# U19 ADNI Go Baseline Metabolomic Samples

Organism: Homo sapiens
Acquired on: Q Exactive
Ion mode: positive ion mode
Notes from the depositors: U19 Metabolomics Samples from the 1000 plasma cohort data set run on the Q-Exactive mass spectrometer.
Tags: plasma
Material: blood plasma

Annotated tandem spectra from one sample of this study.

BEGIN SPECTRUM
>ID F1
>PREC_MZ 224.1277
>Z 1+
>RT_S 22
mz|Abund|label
60.081|100.0|C3H10N+
93.070|11.5|C7H9+
104.992|19.7|
113.964|14.6|
119.049|24.9|C8H7O+
121.065|6.7|C8H9O+
123.044|58.1|C7H7O2+
132.959|7.1|
137.964|15.9|
141.958|19.6|
147.044|28.6|C9H7O2+ loss of C3H11NO
155.974|36.2|
156.983|13.4|
159.969|12.1|
164.921|9.9|
165.054|92.8|C9H9O3+ loss of C3H9N
166.058|10.6|
174.993|5.5|
177.956|33.3|
182.962|6.9|
200.972|35.4|
224.128|94.1|C12H18NO3+ (precursor)
END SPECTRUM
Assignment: Composition C12H18NO3+; not identified further. Confidence 1.00.

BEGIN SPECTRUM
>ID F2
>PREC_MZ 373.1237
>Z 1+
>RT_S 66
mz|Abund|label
90.977|3.5|
94.065|10.0|C6H8N+
121.028|4.3|C7H5O2+
136.075|4.7|C8H10NO+
162.055|8.6|C9H8NO2+
180.065|100.0|C9H10NO3+
181.068|10.1|
END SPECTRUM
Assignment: Likely formula C15H17NO9 ([M+NH4]+, ion C15H21N2O9+). Class: Organooxygen compounds. Confidence 0.99.
Chance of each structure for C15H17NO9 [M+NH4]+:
0.20 CC(=O)Nc1ccc(C(=O)OC2OC(C(=O)O)C(O)C(O)C2O)cc1 (in silico)
0.80 none of these

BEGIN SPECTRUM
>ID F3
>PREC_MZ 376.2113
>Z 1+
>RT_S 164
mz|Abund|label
56.050|4.6|C3H6N+
70.066|5.4|C4H8N+
72.081|38.5|C4H10N+
98.097|35.0|C6H12N+
107.049|12.6|C7H7O+
116.107|100.0|C6H14NO+
117.111|9.2|
175.075|8.4|C11H11O2+
250.045|4.9|
340.190|4.8|
358.201|24.2|C21H28NO4+ loss of H2O
359.205|3.9|
376.211|22.5|C21H30NO5+ (precursor)
END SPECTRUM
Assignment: Likely formula C21H29NO5 ([M+H]+, ion C21H30NO5+). Confidence 0.95.

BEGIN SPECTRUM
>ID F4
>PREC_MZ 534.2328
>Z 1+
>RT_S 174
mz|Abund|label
56.050|4.1|C3H6N+
70.066|4.1|C4H8N+
72.081|27.8|C4H10N+
98.097|30.7|C6H12N+
107.049|5.5|C7H7O+
116.107|100.0|C6H14NO+
117.110|6.2|
340.190|8.3|C21H26NO3+
358.201|78.9|C21H28NO4+
359.204|19.3|
534.232|17.0|C27H36NO10+ (precursor)
END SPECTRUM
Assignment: Likely formula C27H35NO10 ([M+H]+, ion C27H36NO10+). Confidence 0.99.
Chance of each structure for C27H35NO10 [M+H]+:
0.40 CCCNCC(O)COc1ccc(OC2OC(C(=O)O)C(O)C(O)C2O)cc1C(=O)CCc1ccccc1
0.19 CCCNCC(O)COc1ccccc1C(=O)CCc1ccc(OC2OC(C(=O)O)C(O)C(O)C2O)cc1
0.17 CCCNCC(COc1ccc(O)cc1C(=O)CCc1ccccc1)OC1OC(C(=O)O)C(O)C(O)C1O
0.03 CCCNCC(O)COc1ccccc1C(=O)CCc1ccccc1OC1OC(C(=O)O)C(O)C(O)C1O (in silico)
0.21 none of these

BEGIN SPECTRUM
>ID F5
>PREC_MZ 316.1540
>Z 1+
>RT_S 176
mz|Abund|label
56.050|62.2|C3H6N+
74.061|100.0|C3H8NO+
80.948|5.8|
90.977|4.0|
91.055|9.3|C7H7+
107.049|17.2|C7H7O+
121.028|11.4|C7H5O2+
143.085|5.7|C11H11+
149.059|5.9|C9H9O2+
175.096|3.8|
176.070|3.9|
192.101|4.2|C11H14NO2+
193.869|3.9|
194.081|10.1|C10H12NO3+
215.751|4.1|
269.117|5.3|C17H17O3+ loss of CH5NO
277.140|5.4|
280.133|5.2|C18H18NO2+ loss of 2 H2O
298.143|33.9|C18H20NO3+ loss of H2O
298.745|3.8|
299.146|6.7|
316.154|39.3|C18H22NO4+ (precursor)
END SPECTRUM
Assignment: Likely formula C18H21NO4 ([M+H]+, ion C18H22NO4+). Confidence 0.99.
Chance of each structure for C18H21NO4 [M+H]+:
0.13 NCC(O)COc1ccccc1C(=O)C(O)Cc1ccccc1 (in silico)
0.05 NCC(O)COc1ccccc1C(=O)CC(O)c1ccccc1 (in silico)
0.82 none of these

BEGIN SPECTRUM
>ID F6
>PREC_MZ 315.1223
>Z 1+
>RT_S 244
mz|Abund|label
64.978|4.7|
80.948|7.8|
85.029|15.1|C4H5O2+
90.977|7.8|
91.055|100.0|C7H7+
92.058|6.0|
105.070|60.7|C8H9+
106.073|5.9|
107.049|83.7|C7H7O+
108.053|6.1|
115.055|5.3|C9H7+
117.070|8.0|C9H9+
119.049|19.6|C8H7O+
129.070|30.1|C10H9+
145.065|21.4|C10H9O+
149.060|9.2|C9H9O2+
205.101|5.9|C16H13+
223.112|26.4|C16H15O+ loss of C2H4O4
233.096|17.2|C17H13O+ loss of CH6O4
251.107|6.3|C17H15O2+ loss of CH2O2 + H2O
269.117|9.9|C17H17O3+ loss of CH2O2
315.123|8.8|C18H19O5+ (precursor)
END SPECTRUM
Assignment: Likely formula C18H18O5 ([M+H]+, ion C18H19O5+). Confidence 0.98.
Chance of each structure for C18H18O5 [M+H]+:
0.08 2,3-dibenzyl-2-hydroxybutanedioic acid, O=C(O)C(Cc1ccccc1)C(O)(Cc1ccccc1)C(=O)O
0.05 2-benzyl-3-[(4-hydroxyphenyl)methyl]butanedioic acid, O=C(O)C(Cc1ccccc1)C(Cc1ccc(O)cc1)C(=O)O
0.87 none of these

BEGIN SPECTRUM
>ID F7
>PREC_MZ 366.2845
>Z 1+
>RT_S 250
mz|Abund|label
57.034|100.0|C3H5O+
59.050|22.1|C3H7O+
80.948|13.7|
81.071|8.7|C6H9+
82.946|6.3|
90.977|30.7|
99.081|22.8|C6H11O+
111.948|5.4|
115.076|15.6|C6H11O2+
117.091|8.1|C6H13O2+
140.068|98.1|
157.122|42.5|C9H17O2+
158.126|7.3|
175.133|5.7|C9H19O3+
254.104|12.3|
END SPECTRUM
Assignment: Likely formula C18H36O6 ([M+NH4]+, ion C18H40NO6+). Confidence 0.98.
Chance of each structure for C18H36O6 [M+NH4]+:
0.24 C=CCOCC(C)OCC(C)OCC(C)OCC(C)OCC(C)O
0.20 C=CCOC(C)COC(C)COC(C)COC(C)COC(C)CO
0.06 CC1COC(C)COC(C)COC(C)COC(C)COC(C)CO1
0.03 C=CCOCCCOCCCOCCCOCCCOCC(C)O
0.47 none of these

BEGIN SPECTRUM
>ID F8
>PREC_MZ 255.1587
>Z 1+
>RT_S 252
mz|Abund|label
57.071|12.8|C4H9+
69.071|5.0|C5H9+
80.948|9.1|
83.086|4.8|C6H11+
91.887|5.8|
95.086|6.6|C7H11+
97.101|4.2|C7H13+
109.101|23.1|C8H13+
120.987|4.5|
128.954|20.0|
135.080|5.3|C9H11O+
135.117|4.4|C10H15+
137.096|5.3|C9H13O+
139.075|13.4|C8H11O2+
140.068|5.5|
149.132|12.8|C11H17+
151.148|14.0|C11H19+
167.143|9.4|C11H19O+ loss of C3H4O3
191.143|5.4|C13H19O+ loss of CH2O2 + H2O
195.138|100.0|C12H19O2+ loss of C2H4O2
196.141|10.4|
255.159|10.1|C14H23O4+ (precursor)
END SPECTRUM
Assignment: Likely formula C14H22O4 ([M+H]+, ion C14H23O4+). Confidence 0.89.

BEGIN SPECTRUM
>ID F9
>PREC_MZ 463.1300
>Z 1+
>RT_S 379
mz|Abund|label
73.047|12.1|
80.948|4.4|
82.946|4.6|
90.977|25.7|
91.058|18.4|C4H11S+
149.045|8.4|
167.055|17.8|
223.063|77.3|
224.063|13.9|
225.043|58.6|
226.042|7.0|
227.022|14.6|
241.074|4.4|
281.051|10.0|
283.030|9.4|
285.010|9.6|
297.082|8.3|C20H10FN2+
299.061|100.0|C16H13NO3S+•
300.061|24.5|
301.058|5.1|C16H8F3N2O+
355.070|11.5|C19H10F3N2O2+
437.866|4.5|
END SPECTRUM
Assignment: Composition C23H22F3N2O3S+; not identified further. Confidence 0.92.

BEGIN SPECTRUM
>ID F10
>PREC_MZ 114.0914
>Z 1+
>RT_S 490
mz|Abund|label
55.055|6.2|C4H7+ loss of C2H5NO
56.050|31.8|C3H6N+ loss of C3H6O
58.066|14.8|C3H8N+ loss of C3H4O
59.037|8.3|
59.061|9.7|
68.050|5.4|C4H6N+ loss of C2H6O
70.066|89.5|C4H8N+ loss of C2H4O
71.061|14.7|
71.069|7.1|
72.045|5.6|C3H6NO+ loss of C3H6
72.081|59.2|C4H10N+ loss of C2H2O
73.077|44.0|
74.061|7.6|C3H8NO+ loss of C3H4
79.055|7.7|C6H7+ loss of H2O + NH3
83.061|23.4|
85.076|5.1|
90.001|5.5|
96.081|43.9|C6H10N+ loss of H2O
97.076|70.8|
98.060|7.5|C5H8NO+ loss of CH4
98.097|9.7|
114.091|100.0|C6H12NO+ (precursor)
END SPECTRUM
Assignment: Composition C6H12NO+; not identified further. Confidence 0.99.

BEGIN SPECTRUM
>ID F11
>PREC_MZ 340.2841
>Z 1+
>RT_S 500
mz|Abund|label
60.045|40.9|C2H6NO+
69.070|11.2|C5H9+
81.070|15.8|C6H9+
82.945|8.0|
83.086|16.7|C6H11+
90.977|8.8|
95.086|7.8|C7H11+
114.957|9.4|
117.980|7.6|
161.969|9.5|
172.133|7.9|C9H18NO2+
208.883|9.5|
236.867|12.5|
263.237|9.9|C18H31O+ loss of C2H7NO2
276.861|19.2|
280.263|18.5|C18H34NO+ loss of C2H4O2
294.870|7.2|
294.884|18.8|
295.892|10.5|
298.274|35.9|C18H36NO2+ loss of C2H2O
299.278|7.3|
340.284|100.0|C20H38NO3+ (precursor)
END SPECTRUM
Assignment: Composition C20H38NO3+; not identified further. Confidence 0.99.
